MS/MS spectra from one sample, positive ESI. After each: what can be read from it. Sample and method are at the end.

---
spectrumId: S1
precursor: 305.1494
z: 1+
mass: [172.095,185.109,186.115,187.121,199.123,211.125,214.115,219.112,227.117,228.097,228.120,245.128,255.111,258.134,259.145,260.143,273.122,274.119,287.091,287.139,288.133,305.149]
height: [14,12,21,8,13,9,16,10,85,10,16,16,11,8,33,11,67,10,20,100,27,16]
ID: Ion formula probably C16H21N2O4+. Confidence 0.58. Retention 2.8 min.
Peaks: 305.149 = C16H21N2O4+ (precursor); 287.139 = C16H19N2O3+ (H2O lost); 273.122 = C15H17N2O3+ (CH4O lost); 259.145 = C15H19N2O2+ (CH2O2 lost); 255.111 = C15H15N2O2+ (CH6O2 lost); 245.128 = C14H17N2O2+ (C2H4O2 lost); 227.117 = C14H15N2O+ (C2H6O3 lost); 219.112 = C12H15N2O2+ (C4H6O2 lost); 199.123 = C13H15N2+ (C3H6O4 lost); 172.095 = C8H14NO3+ (C8H7NO lost)

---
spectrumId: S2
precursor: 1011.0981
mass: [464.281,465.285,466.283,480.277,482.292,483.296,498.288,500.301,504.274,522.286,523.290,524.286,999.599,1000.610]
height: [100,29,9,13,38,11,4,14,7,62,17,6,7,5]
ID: No confident match or formula. Retention 4.4 min.

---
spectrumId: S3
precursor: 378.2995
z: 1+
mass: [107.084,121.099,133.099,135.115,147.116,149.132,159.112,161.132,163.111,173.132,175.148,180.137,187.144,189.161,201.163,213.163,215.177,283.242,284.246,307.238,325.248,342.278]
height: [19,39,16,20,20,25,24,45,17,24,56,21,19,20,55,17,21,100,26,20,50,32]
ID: Composition C23H40NO3+; not identified further. Likely class: Steroids and steroid derivatives. Confidence 1.00. Retention 4.6 min.
Peaks: 342.278 = C23H36NO+ (2 H2O lost); 307.238 = C23H31+ (H9NO3 lost); 283.242 = C21H31+ (C2H9NO3 lost); 215.177 = C16H23+ (C7H17NO3 lost); 201.163 = C15H21+ (C8H19NO3 lost); 189.161 = C14H21+ (C9H19NO3 lost); 180.137 = C11H18NO+ (C12H22O2 lost); 175.148 = C13H19+; 173.132 = C13H17+; 163.111 = C11H15O+; 161.132 = C12H17+; 149.132 = C11H17+; 147.116 = C11H15+; 135.115 = C10H15+; 121.099 = C9H13+; 107.084 = C8H11+

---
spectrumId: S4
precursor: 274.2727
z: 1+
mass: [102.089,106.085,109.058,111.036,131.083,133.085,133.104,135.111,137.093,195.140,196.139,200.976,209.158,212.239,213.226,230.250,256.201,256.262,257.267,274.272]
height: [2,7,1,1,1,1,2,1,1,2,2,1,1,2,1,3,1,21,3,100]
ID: Likely formula C16H35NO2 ([M+H]+, ion C16H36NO2+). Confidence 0.90. Retention 4.8 min.
Peaks: 274.272 = C16H36NO2+ (precursor); 256.262 = C16H34NO+ (H2O lost); 106.085 = C4H12NO2+ (C12H24 lost); 102.089 = C5H12NO+ (C11H24O lost)
Structure candidates, most likely first: 7% Palmitic acid, CCCCCCCCCCCCCCCC(=O)O as [M+NH4]+; 4% Lauryldiethanolamine, CCCCCCCCCCCCN(CCO)CCO as [M+H]+; 89% other

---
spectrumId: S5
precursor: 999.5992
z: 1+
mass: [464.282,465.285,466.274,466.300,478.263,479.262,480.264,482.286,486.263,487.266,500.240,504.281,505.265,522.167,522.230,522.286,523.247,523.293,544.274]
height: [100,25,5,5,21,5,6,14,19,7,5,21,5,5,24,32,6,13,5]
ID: Composition C52H91N2O12S2+; not identified further. Confidence 0.91. Retention 4.9 min.

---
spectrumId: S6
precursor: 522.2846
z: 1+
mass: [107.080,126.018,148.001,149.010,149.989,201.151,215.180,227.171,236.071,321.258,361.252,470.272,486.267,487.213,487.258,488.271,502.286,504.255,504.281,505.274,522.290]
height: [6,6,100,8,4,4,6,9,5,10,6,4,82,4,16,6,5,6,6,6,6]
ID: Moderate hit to Taurochenodeoxycholic acid, CC(CCC(=O)NCCS(=O)(=O)O)C1CCC2C3C(O)CC4CC(O)CCC4(C)C3CCC12C; C26H45NO6S as [M+Na]+. The formula is firmer than the structure. Ambiguous: Taurodeoxycholic acid (CC(CCC(=O)NCCS(=O)(=O)O)C1CCC2C3CCC4CC(O)CCC4(C)C3CC(O)C12C) fits too. Retention 5.0 min.

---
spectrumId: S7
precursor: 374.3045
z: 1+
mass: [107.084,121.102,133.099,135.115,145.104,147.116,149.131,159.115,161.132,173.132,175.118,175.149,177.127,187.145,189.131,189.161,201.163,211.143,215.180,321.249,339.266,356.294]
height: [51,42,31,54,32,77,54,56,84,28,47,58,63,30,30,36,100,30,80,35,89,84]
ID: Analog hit: a known compound | CC(CCC(=O)O)C1CCC2C3CCC4CC(O)CC(O)C4(C)C3CCC12C | [M+H-H2O]+ | delta -0.9840 | +HN -O. (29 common, 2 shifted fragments) That gives C24H40NO2+. The formula is firmer than the structure. Retention 5.1 min.
Peaks: 356.294 = C24H38NO+ (H2O lost); 339.266 = C24H35O+ (H2O + NH3 lost); 215.180 = C16H23+ (C8H17NO2 lost); 201.163 = C15H21+ (C9H19NO2 lost); 177.127 = C12H17O+ (C12H23NO lost); 175.149 = C13H19+ (C11H21NO2 lost); 173.132 = C13H17+; 161.132 = C12H17+; 149.131 = C11H17+; 147.116 = C11H15+; 135.115 = C10H15+; 133.099 = C10H13+; 121.102 = C9H13+; 107.084 = C8H11+

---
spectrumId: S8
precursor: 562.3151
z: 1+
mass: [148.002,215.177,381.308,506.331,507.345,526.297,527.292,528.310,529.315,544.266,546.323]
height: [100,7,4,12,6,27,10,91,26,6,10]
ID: Composition C29H49NNaO6S+; not identified further. Likely class: Steroids and steroid derivatives. This ion alone may not settle the call. Confidence 0.94. Retention 5.4 min.
Peaks: 381.308 = C25H42NaO+ (C4H7NO5S lost)

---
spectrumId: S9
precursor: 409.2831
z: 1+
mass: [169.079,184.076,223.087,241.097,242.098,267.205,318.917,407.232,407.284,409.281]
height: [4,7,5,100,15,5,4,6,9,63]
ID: Composition C26H37N2O2+; not identified further. Confidence 0.94. Retention 6.1 min.
Peaks: 409.281 = C26H37N2O2+ (precursor); 267.205 = C15H27N2O2+ (C11H10 lost); 241.097 = C14H13N2O2+ (C12H24 lost); 223.087 = C14H11N2O+ (C12H26O lost); 184.076 = C12H10NO+

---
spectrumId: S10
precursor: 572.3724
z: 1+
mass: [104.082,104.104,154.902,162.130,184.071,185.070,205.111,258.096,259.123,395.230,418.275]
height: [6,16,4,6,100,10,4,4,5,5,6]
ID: Likely formula C30H54NO7P ([M+H]+, ion C30H55NO7P+). Likely class: Glycerophospholipids. Confidence 0.94. Retention 6.2 min.
Peaks: 395.230 = C22H36O4P+ (C8H19NO3 lost); 184.071 = C5H15NO4P+

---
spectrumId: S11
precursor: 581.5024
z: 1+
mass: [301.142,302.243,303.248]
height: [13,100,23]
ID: Composition C36H66N2NaO2+; not identified further. Confidence 0.93. Retention 6.8 min.
Peaks: 302.243 = C18H33NNaO+

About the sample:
Source given for the study: animalia
MS platform: maXis
Preparation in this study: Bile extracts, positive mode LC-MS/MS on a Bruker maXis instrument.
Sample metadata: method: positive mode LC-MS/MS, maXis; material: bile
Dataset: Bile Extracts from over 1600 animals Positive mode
Keywords: Bile Acids, Animals, Bile Salts
